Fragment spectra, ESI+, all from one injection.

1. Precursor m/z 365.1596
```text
81.071 <32.57> = C6H9+
109.065 <31.45> = C7H9O+
119.086 <30.22> = C9H11+
135.081 <30.88> = C9H11O+
145.101 <31.23>
157.101 <39.01> = C12H13+
159.117 <32.57> = C12H15+
171.117 <41.85> = C13H15+ loss of C6H10O7
173.096 <28.88> = C12H13O+ loss of C7H12O6
175.112 <29.35> = C12H15O+ loss of C7H10O6
199.112 <37.48> = C14H15O+ loss of C5H10O6
203.107 <29.76> = C13H15O2+ loss of C6H10O5
213.127 <36.38> = C15H17O+ loss of C4H8O6
217.122 <35.21>
227.107 <30.15> = C15H15O2+ loss of C4H10O5
227.143 <32.98>
241.122 <42.07> = C16H17O2+ loss of C3H8O5
245.117 <30.05> = C15H17O3+ loss of C4H8O4
255.138 <46.56> = C17H19O2+ loss of C2H6O5
257.154 <28.49> = C17H21O2+ loss of C2H4O5
259.133 <47.53> = C16H19O3+ loss of C3H6O4
269.118 <28.86> = C17H17O3+ loss of C2H8O4
273.149 <43.73> = C17H21O3+ loss of C2H4O4
283.133 <42.68> = C18H19O3+ loss of CH6O4
283.169 <29.52>
287.128 <42.29> = C17H19O4+ loss of C2H6O3
301.144 <85.60> = C18H21O4+ loss of CH2O2 + H2O
301.180 <34.81>
305.139 <33.96> = C17H21O5+ loss of C2H4O2
319.154 <65.77> = C18H23O5+ loss of CH2O2
329.138 <51.46>
329.175 <44.53>
347.149 <76.37> = C19H23O6+ loss of H2O
347.186 <41.72>
348.147 <29.30>
365.159 <100.00> = precursor
```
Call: Composition C19H25O7+; not identified further. Elutes at 6.1 min.

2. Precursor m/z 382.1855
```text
119.086 <13.55> = C9H11+
145.101 <12.49>
157.101 <12.63> = C12H13+
171.117 <13.31> = C13H15+
199.112 <14.18> = C14H15O+ loss of C5H13NO6
213.128 <13.18> = C15H17O+ loss of C4H11NO6
215.107 <11.69> = C14H15O2+ loss of C5H13NO5
217.122 <12.19> = C14H17O2+ loss of C5H11NO5
227.107 <13.04>
231.138 <11.68> = C15H19O2+ loss of C4H9NO5
241.122 <19.38> = C16H17O2+ loss of C3H11NO5
245.117 <13.22> = C15H17O3+ loss of C4H11NO4
255.138 <23.89> = C17H19O2+ loss of C2H9NO5
257.153 <16.88>
259.133 <23.67> = C16H19O3+ loss of C3H9NO4
269.117 <13.20> = C17H17O3+ loss of C2H11NO4
273.149 <26.15> = C17H21O3+ loss of C2H7NO4
283.133 <23.83> = C18H19O3+ loss of CH9NO4
287.128 <21.86> = C17H19O4+ loss of C2H9NO3
291.123 <15.23> = C16H19O5+ loss of C3H9NO2
291.159 <11.27> = C17H23O4+ loss of C2H5NO3
301.144 <58.94> = C18H21O4+ loss of CH7NO3
301.180 <14.92>
305.138 <23.47>
311.128 <12.68>
319.154 <61.13>
329.138 <46.22>
329.175 <25.07>
333.134 <12.72> = C18H21O6+ loss of CH7NO
347.112 <12.09>
347.149 <100.00> = C19H23O6+ loss of H2O + NH3
347.186 <30.76>
365.122 <12.38>
365.160 <89.60>
365.197 <21.30>
382.187 <18.31> = precursor
```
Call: Ion C19H28NO7+, likely [M+NH4]+ of C19H24O7; structure open. Elutes at 6.1 min.

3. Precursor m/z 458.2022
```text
89.060 <100.00> = C4H9O2+
109.065 <24.51> = C7H9O+
133.086 <64.11>
135.081 <23.75> = C9H11O+
173.096 <21.72> = C12H13O+
203.107 <22.97> = C13H15O2+
215.106 <24.46>
229.123 <23.54> = C15H17O2+
231.101 <21.40>
257.118 <33.72>
271.133 <26.15>
285.112 <28.34>
299.128 <27.81> = C18H19O4+ loss of C3H13NO6
303.124 <27.76>
317.139 <35.69> = C18H21O5+ loss of C3H11NO5
327.123 <25.93> = C19H19O5+ loss of C2H13NO5
331.118 <27.51> = C18H19O6+ loss of C3H13NO4
331.155 <31.23> = C19H23O5+ loss of C2H9NO5
341.140 <21.59> = C20H21O5+ loss of CH11NO5
345.133 <46.34> = C19H21O6+ loss of C2H11NO4
345.171 <24.96> = C20H25O5+ loss of CH7NO5
349.129 <22.85> = C18H21O7+ loss of C3H11NO3
359.148 <43.95>
359.186 <26.20>
363.144 <53.12> = C19H23O7+ loss of C2H9NO3
377.157 <65.58>
377.205 <28.74>
381.155 <27.25> = C19H25O8+ loss of C2H7NO2
387.186 <23.06>
391.137 <38.89>
395.169 <39.99>
405.147 <55.81>
405.193 <35.62>
409.149 <43.99> = C20H25O9+ loss of CH7NO
423.161 <79.64>
441.172 <36.87>
```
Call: Ion C21H32NO10+, likely [M+NH4]+ of C21H28O10; structure open. Elutes at 6.1 min.

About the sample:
Acquired on: Q Exactive
Preparation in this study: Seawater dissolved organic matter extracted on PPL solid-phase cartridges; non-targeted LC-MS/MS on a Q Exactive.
Run type: pooled QC
Study: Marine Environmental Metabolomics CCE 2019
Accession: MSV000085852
